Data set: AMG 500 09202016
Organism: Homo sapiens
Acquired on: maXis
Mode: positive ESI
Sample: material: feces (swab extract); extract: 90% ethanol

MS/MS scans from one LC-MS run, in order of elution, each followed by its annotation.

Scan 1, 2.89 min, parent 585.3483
strong (>30%): 89.060 [C4H9O2+] 215.129 [C11H19O4+]
medium (5-30%): 80.057 87.046 133.086 [C6H13O3+] 177.111 197.118 [C11H17O3+] 216.132 221.139 [C10H21O5+] 259.154 [C13H23O5+] 303.182 [C15H27O6+] 347.208 [C17H31O7+] 567.334
weak (<5%): 102.068 124.081 125.099 131.071 146.094 189.111 329.197 391.234 523.310
Result: Ion C27H53O13+, likely [M+H]+ of C27H52O13; structure open. Confidence 0.92.
Structure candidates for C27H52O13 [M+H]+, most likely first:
- O=C(O)CCCCCCCC(=O)OCCOCCOCCOCCOCCOCCOCCOCCOCCO (in silico) 0.17
- O=C(CCCCCCCC(=O)OCCOCCOCCOCCOCCO)OCCOCCOCCOCCO (in silico) 0.04
- none of these 0.79

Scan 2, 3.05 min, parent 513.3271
strong (>30%): 143.107 [C8H15O2+]
medium (5-30%): 89.060 [C4H9O2+] 133.088 144.110
weak (<5%): 83.087 87.046 93.072 99.081 124.079 127.113 151.070 159.113 166.086 177.112 187.138 275.189 276.104 283.176 393.184 451.191 511.208 511.767
Result: Ion formula C24H49O11+; adduct and structure open. This ion alone may not settle the call. Confidence 0.97.

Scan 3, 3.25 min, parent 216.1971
strong (>30%): 174.186 [C10H24NO+ loss of C2H2O] 216.197 [C12H26NO2+ precursor]
medium (5-30%): 87.044 [C4H7O2+ loss of C8H19N] 156.175 [C10H22N+ loss of C2H4O2] 198.189
weak (<5%): 79.055 88.052 91.052 95.088 97.066 97.102 98.097 115.075 121.101 137.135 157.080 159.034 160.022 161.133 171.117 175.190 203.150
Result: Ion C12H26NO2+, likely [M+H]+ of C12H25NO2; structure open. Class: Carboxylic acids and derivatives. Confidence 0.98.
Structure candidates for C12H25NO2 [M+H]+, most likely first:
- CCCCCCCCN(CCO)C(C)=O (in silico) 0.20
- none of these 0.80

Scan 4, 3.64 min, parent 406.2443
strong (>30%): 149.133 [C11H17+]
medium (5-30%): 79.055 [C6H7+] 93.069 107.085 [C8H11+] 121.102 [C9H13+] 150.137 171.139 [C10H19O2+] 189.166 [C14H21+] 269.175 [C15H25O4+ loss of C4H11NO4] 329.193
weak (<5%): 109.101 137.047 137.132 144.092 161.134 167.145 [C11H19O+] 207.171 209.155 267.197 327.210 347.182 349.198
Result: Ion C19H36NO8+, likely [M+NH4]+ of C19H32O8; structure open. Class: Carboxylic acids and derivatives. Confidence 0.94.

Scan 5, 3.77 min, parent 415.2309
strong (>30%): 119.086 [C9H11+] 175.149 [C13H19+]
medium (5-30%): 91.054 [C7H7+] 105.070 [C8H9+] 120.089 133.102 [C10H13+] 135.081 [C9H11O+] 176.151
weak (<5%): 79.055 81.071 93.071 95.086 107.086 [C8H11+] 109.102 117.070 121.101 131.086 133.064 147.116 193.160 215.181 233.192
Result: Ion C21H35O8+, likely [M+H]+ of C21H34O8; structure open. Confidence 0.90.
Structure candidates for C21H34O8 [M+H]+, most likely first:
- CC(=O)OC(C)C=CC1=C(C)CC(OC2OC(CO)C(O)C(O)C2O)CC1(C)C (in silico) 0.11
- none of these 0.89

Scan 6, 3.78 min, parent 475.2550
strong (>30%): 175.149 [C13H19+]
medium (5-30%): 91.055 [C7H7+] 105.070 [C8H9+] 119.086 [C9H11+] 133.101 [C10H13+] 176.153
weak (<5%): 79.054 81.070 93.070 95.086 [C7H11+] 109.102 117.069 131.086 [C10H11+] 134.105 145.102 147.117 159.120 193.159 233.191 235.172 253.185 415.235
Result: C23H39O10+ fits the precursor and fragments; [M+H]+ of C23H38O10. Structure not assigned.

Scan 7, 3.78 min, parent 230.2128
strong (>30%): 202.217 [C12H28NO+ loss of CO] 212.201 [C13H26NO+ loss of H2O] 230.212 [C13H28NO2+ precursor]
medium (5-30%): 85.102 [C6H13+ loss of C7H15NO2]
weak (<5%): 143.912 147.823 152.125 157.148 169.059 171.099 184.210 193.159 195.162 203.221 211.946 212.792
Result: Ion C13H28NO2+, likely [M+H]+ of C13H27NO2; structure open. Confidence 0.98.

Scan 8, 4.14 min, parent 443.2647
strong (>30%): 147.118 [C11H15+] 203.180 [C15H23+]
medium (5-30%): 79.055 [C6H7+] 81.071 [C6H9+] 89.061 [C4H9O2+] 91.055 [C7H7+] 93.071 [C7H9+] 95.086 [C7H11+] 105.070 [C8H9+] 107.086 [C8H11+] 109.102 [C8H13+] 119.086 [C9H11+] 121.102 [C9H13+] 133.101 161.134 [C12H17+] 204.182 243.211 [C18H27+] 261.223 [C18H29O+ loss of C5H10O7] 263.201 [C17H27O2+ loss of C6H12O6] 283.175 [C12H27O7+ loss of C11H12O] 323.224 [C19H31O4+ loss of C4H8O4]
weak (<5%): 201.164 [C15H21+]
Result: Ion C23H39O8+, likely [M+H]+ of C23H38O8; structure open. Confidence 0.92.

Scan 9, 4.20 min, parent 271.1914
strong (>30%): 95.087 [C7H11+ loss of C8H16O4] 151.150 [C11H19+ loss of C4H8O4] 254.249
medium (5-30%): 81.071 [C6H9+ loss of C9H18O4] 86.059 94.895 96.090 97.098 100.075 109.102 [C8H13+ loss of C7H14O4] 135.081 [C9H11O+ loss of C6H16O3] 150.992 152.153 185.982 237.131 255.248
weak (<5%): 79.054 [C6H7+ loss of C9H20O4] 83.084 113.093 249.034 254.204 255.077
Result: Ion C15H27O4+, likely [M+H]+ of C15H26O4; structure open. Confidence 0.92.

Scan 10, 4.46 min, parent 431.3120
strong (>30%): 106.050 [C3H8NO3+] 145.061 [C5H9N2O3+] 163.072 [C5H11N2O4+] 326.270 [C19H36NO3+ loss of C3H7NO3] 413.303 [C22H41N2O5+ loss of H2O]
medium (5-30%): 81.069 [C6H9+] 83.086 [C6H11+] 89.061 107.085 [C8H11+] 109.102 [C8H13+] 116.035 [C4H6NO3+] 147.115 164.084 [C10H12O2+•] 177.111 227.201 [C14H27O2+] 251.236 280.264 [C18H34NO+ loss of C4H9NO5] 298.275 [C18H36NO2+ loss of C4H7NO4] 299.278 327.270 395.294 [C22H39N2O4+ loss of 2 H2O] 414.310
Result: Ion C22H43N2O6+, likely [M+H]+ of C22H42N2O6; structure open. Class: Carboxylic acids and derivatives. Confidence 0.96.
Structure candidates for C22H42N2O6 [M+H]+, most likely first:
- N-3-hydroxy-13-methyl-hexadecanoyl glycyl-serine, CC(C)CCCCCCCCCCCC(O)CC(=O)NCC(=O)NC(CO)C(=O)O 0.46
- CCCCCCCCCCCCCCC(O)CC(=O)NCC(=O)NC(CO)C(=O)O (in silico) 0.04
- none of these 0.50

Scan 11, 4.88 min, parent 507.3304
strong (>30%): 507.330 [C27H48NaO7+ precursor]
medium (5-30%): 227.201 [C14H27O2+]
weak (<5%): 89.061 95.089 98.034 121.102 124.080 127.035 133.087 139.075 142.060 155.069 [C6H12NaO3+] 156.074 171.063 [C6H12NaO4+] 228.205 243.125 [C12H19O5+] 256.077 361.212 381.188 [C18H30NaO7+ loss of C9H18] 421.217 504.322 505.319
Result: Ion C27H48NaO7+, likely [M+Na]+ of C27H48O7; structure open. Class: Benzene and substituted derivatives. Confidence 0.93.
Structure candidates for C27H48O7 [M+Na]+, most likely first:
- CCCCCCC(C)(C)c1ccc(OCCOCCOCCOCCOCCOCCO)cc1 0.49
- CCC(C)CCC(CC)c1ccc(OCCOCCOCCOCCOCCOCCO)cc1 0.04
- CCC(C)(C)CC(C)(C)c1ccc(OCCOCCOCCOCCOCCOCCO)cc1 (in silico) 0.03
- none of these 0.44

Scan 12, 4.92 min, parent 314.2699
strong (>30%): 86.097 [C5H12N+] 132.102 [C6H14NO2+ loss of C12H22O]
medium (5-30%): 81.071 [C6H9+] 91.053 118.085 149.024 312.225
weak (<5%): 83.086 85.103 95.089 97.105 109.103 [C8H13+] 123.115 139.108 150.103 161.133 [C12H17+ loss of C6H19NO3] 165.163 184.176 203.099 249.249 268.261 270.276
Result: Ion C18H36NO3+, likely [M+H]+ of C18H35NO3; structure open. Class: Carboxylic acids and derivatives. Confidence 0.95.
Structure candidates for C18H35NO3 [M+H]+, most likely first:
- 2-(dodecanoylamino)-4-methylpentanoic acid, CCCCCCCCCCCC(=O)NC(CC(C)C)C(=O)O 0.30
- none of these 0.70
